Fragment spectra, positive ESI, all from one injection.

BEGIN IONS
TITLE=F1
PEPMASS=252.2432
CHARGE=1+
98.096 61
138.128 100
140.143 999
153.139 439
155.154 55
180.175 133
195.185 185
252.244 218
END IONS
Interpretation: Fragments: 195.185 C12H23N2+, 180.175 C12H22N+, 153.139 C9H17N2+, 140.143 C9H18N+, 138.128 C9H16N+, 98.096 C6H12N+. Ion C15H30N3+, likely [M+H]+ of C15H29N3; structure open. Elutes at 38.2 min.

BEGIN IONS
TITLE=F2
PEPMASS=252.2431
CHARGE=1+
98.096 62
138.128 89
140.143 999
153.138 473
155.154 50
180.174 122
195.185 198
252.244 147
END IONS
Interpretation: Fragment formulas: 195.185 C12H23N2+, 153.138 C9H17N2+, 140.143 C9H18N+. Ion C15H30N3+, likely [M+H]+ of C15H29N3; structure open. Elutes at 39.2 min.

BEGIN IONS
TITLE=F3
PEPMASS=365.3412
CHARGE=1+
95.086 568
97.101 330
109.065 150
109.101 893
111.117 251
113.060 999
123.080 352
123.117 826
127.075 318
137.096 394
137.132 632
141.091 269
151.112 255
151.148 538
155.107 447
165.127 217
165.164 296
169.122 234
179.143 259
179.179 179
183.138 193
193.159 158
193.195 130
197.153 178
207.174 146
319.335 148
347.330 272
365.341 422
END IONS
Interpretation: Peaks explained: 151.148 C11H19+, 137.132 C10H17+, 123.117 C9H15+, 113.060 C6H9O2+, 109.101 C8H13+, 95.086 C7H11+. Ion formula C24H45O2+; adduct and structure open. Elutes at 38.1 min.

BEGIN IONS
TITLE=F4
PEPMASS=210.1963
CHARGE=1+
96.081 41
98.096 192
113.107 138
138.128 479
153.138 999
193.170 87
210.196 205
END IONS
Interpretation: Peaks explained: 193.170 C12H21N2+, 153.138 C9H17N2+, 138.128 C9H16N+, 113.107 C6H13N2+, 98.096 C6H12N+, 96.081 C6H10N+. Ion C12H24N3+, likely [M+H]+ of C12H23N3; structure open. Elutes at 36.7 min.

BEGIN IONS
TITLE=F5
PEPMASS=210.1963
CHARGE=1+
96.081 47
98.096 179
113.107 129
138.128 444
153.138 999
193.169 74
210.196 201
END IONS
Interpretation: Ion C12H24N3+, likely [M+H]+ of C12H23N3; structure open. Elutes at 37.8 min.

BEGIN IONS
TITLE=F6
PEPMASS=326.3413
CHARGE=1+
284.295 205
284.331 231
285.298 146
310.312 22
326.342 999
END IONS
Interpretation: Peaks explained: 310.312 C20H40NO+, 284.331 C19H42N+, 284.295 C18H38NO+. Ion formula C21H44NO+; adduct and structure open. Elutes at 37.0 min.
Possible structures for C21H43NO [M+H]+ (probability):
  N-propan-2-yloctadecanamide, CCCCCCCCCCCCCCCCCC(=O)NC(C)C (0.14)
  16-methyl-N-propan-2-ylheptadecanamide, CC(C)CCCCCCCCCCCCCCC(=O)NC(C)C (0.06)
  other (0.80)

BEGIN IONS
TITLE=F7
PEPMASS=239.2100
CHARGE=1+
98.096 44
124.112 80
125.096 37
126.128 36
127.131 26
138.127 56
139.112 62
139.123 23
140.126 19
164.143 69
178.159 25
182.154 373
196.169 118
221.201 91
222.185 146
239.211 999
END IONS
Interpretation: Assigned ions: 222.185 C14H24NO+, 182.154 C11H20NO+. Ion formula C14H27N2O+; adduct and structure open. Elutes at 38.0 min.

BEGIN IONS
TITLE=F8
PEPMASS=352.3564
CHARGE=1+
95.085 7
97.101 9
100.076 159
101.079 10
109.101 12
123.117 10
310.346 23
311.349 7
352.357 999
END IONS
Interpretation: Main product ions: 310.346 C21H44N+, 100.076 C5H10NO+. Ion formula C23H46NO+; adduct and structure open. Elutes at 38.4 min.
Possible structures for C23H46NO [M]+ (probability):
  CCCCCCCCCCCCCCCCCC[N+]1(C)CCCC1=O (in silico) (0.13)
  dimethyl-octadecyl-prop-2-enoylazanium, C=CC(=O)[N+](C)(C)CCCCCCCCCCCCCCCCCC (0.05)
  other (0.82)

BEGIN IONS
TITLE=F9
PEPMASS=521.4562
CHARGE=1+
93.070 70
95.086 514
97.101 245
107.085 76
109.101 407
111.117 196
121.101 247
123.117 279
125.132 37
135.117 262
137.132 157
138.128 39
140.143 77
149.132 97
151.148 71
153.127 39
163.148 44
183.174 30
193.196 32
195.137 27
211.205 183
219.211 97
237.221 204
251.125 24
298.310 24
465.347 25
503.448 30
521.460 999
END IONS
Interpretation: Main product ions: 123.117 C9H15+, 109.101 C8H13+, 95.086 C7H11+. Ion C33H61O4+, likely [M+H-H2O]+ of C33H62O5; structure open. Likely class: Glycerolipids. Elutes at 37.5 min.

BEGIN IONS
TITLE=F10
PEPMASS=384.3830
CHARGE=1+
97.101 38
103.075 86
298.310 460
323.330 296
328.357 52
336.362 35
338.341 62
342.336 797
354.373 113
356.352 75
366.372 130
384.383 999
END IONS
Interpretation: Best ion formula, uncertain: C24H50NO2+. Elutes at 37.4 min.

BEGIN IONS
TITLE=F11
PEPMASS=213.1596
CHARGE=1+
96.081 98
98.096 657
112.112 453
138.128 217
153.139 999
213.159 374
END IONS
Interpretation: Peaks explained: 153.139 C9H17N2+, 98.096 C6H12N+. Ion C11H21N2O2+, likely [M+H]+ of C11H20N2O2; structure open. Elutes at 38.6 min.

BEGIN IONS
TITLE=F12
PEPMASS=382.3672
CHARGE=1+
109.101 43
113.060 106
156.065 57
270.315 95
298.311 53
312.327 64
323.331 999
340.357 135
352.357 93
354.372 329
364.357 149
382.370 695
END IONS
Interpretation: Ion C24H48NO2+, likely [M+H]+ of C24H47NO2; structure open. Elutes at 38.5 min.

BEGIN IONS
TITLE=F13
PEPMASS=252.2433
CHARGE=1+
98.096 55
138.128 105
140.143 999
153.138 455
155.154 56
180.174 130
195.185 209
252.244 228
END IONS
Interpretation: Assigned ions: 195.185 C12H23N2+, 180.174 C12H22N+, 153.138 C9H17N2+, 140.143 C9H18N+. Ion C15H30N3+, likely [M+H]+ of C15H29N3; structure open. Elutes at 37.1 min.

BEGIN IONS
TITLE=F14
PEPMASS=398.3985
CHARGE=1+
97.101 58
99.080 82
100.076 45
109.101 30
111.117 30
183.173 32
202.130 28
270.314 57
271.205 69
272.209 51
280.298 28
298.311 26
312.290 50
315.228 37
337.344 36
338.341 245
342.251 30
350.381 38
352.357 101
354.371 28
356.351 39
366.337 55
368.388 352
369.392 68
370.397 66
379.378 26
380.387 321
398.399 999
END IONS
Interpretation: Assigned ions: 380.387 C25H50NO+, 368.388 C24H50NO+, 338.341 C22H44NO+. Best ion formula, uncertain: C25H52NO2+. Elutes at 38.1 min.

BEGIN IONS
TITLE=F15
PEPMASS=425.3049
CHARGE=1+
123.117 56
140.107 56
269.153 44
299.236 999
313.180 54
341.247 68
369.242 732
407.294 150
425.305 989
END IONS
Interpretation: Peaks explained: 407.294 C28H39O2+, 369.242 C24H33O3+, 341.247 C23H33O2+, 313.180 C20H25O3+, 299.236 C21H31O+, 123.117 C9H15+. Ion formula C28H41O3+; adduct and structure open. Elutes at 37.3 min.

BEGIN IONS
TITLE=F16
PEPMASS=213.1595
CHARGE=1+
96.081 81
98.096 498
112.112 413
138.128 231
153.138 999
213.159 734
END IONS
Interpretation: Assigned ions: 153.138 C9H17N2+, 138.128 C9H16N+, 112.112 C7H14N+, 98.096 C6H12N+, 96.081 C6H10N+. Ion C11H21N2O2+, likely [M+H]+ of C11H20N2O2; structure open. Elutes at 37.5 min.

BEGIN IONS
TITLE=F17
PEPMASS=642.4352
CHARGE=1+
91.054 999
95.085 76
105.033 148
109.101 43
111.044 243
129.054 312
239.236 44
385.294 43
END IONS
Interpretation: Fragments: 239.236 C16H31O+, 129.054 C6H9O3+, 111.044 C6H7O2+, 105.033 C7H5O+, 95.085 C7H11+, 91.054 C7H7+. Ion C38H60NO7+, likely [M+NH4]+ of C38H56O7; structure open. Elutes at 37.0 min.
Possible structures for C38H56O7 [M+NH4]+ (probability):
  CCCCCCCCCCCCCCCCCC(=O)OCC(O)C1OC(c2ccccc2)OC2COC(c3ccccc3)OC21 (0.06)
  CC(C)CCCCCCCCCCCCCCC(=O)OCC(O)C1OC(c2ccccc2)OC2COC(c3ccccc3)OC21 (0.04)
  other (0.90)

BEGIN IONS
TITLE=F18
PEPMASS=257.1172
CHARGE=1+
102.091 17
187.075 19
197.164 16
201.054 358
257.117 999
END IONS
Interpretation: Fragment formulas: 201.054 C12H9O3+, 187.075 C12H11O2+. Best ion formula, uncertain: C16H17O3+. Elutes at 37.8 min.

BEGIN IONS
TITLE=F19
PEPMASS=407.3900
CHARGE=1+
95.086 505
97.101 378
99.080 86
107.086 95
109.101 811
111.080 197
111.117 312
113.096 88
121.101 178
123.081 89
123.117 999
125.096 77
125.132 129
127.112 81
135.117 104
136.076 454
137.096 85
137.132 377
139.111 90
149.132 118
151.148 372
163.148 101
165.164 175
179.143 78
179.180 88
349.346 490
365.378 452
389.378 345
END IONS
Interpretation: Fragment formulas: 123.117 C9H15+, 109.101 C8H13+. Ion C27H51O2+, likely [M+H]+ of C27H50O2; structure open. Elutes at 37.6 min.

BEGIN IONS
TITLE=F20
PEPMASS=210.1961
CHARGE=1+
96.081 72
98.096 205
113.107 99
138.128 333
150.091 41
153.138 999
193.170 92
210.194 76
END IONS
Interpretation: Assigned ions: 193.170 C12H21N2+, 153.138 C9H17N2+, 138.128 C9H16N+, 113.107 C6H13N2+, 98.096 C6H12N+, 96.081 C6H10N+. Ion C12H24N3+, likely [M+H]+ of C12H23N3; structure open. Elutes at 38.9 min.

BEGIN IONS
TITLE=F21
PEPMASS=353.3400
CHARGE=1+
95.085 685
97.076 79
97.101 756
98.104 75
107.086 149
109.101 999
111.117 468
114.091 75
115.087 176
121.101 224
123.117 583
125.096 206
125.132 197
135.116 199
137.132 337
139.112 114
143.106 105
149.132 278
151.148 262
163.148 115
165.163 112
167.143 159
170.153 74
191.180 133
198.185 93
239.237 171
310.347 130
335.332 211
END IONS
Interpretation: Peaks explained: 109.101 C8H13+, 97.101 C7H13+, 95.085 C7H11+. Ion C23H45O2+, likely [M+H]+ of C23H44O2; structure open. Elutes at 37.3 min.

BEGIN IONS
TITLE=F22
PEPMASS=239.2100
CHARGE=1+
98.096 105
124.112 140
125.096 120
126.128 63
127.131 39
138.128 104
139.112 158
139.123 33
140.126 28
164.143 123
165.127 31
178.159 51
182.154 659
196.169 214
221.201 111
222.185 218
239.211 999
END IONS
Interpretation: Fragments: 222.185 C14H24NO+, 196.169 C12H22NO+, 182.154 C11H20NO+, 164.143 C11H18N+, 139.112 C9H15O+, 124.112 C8H14N+. Ion formula C14H27N2O+; adduct and structure open. Elutes at 36.9 min.

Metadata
Sample origin: Homo sapiens
Mass spectrometer: LTQ Orbitrap Velos
Treatment: icMERS-CoV infection
Method: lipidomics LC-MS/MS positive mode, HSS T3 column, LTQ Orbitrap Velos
Material: primary human airway epithelial cells
Time: 0 h
Dataset: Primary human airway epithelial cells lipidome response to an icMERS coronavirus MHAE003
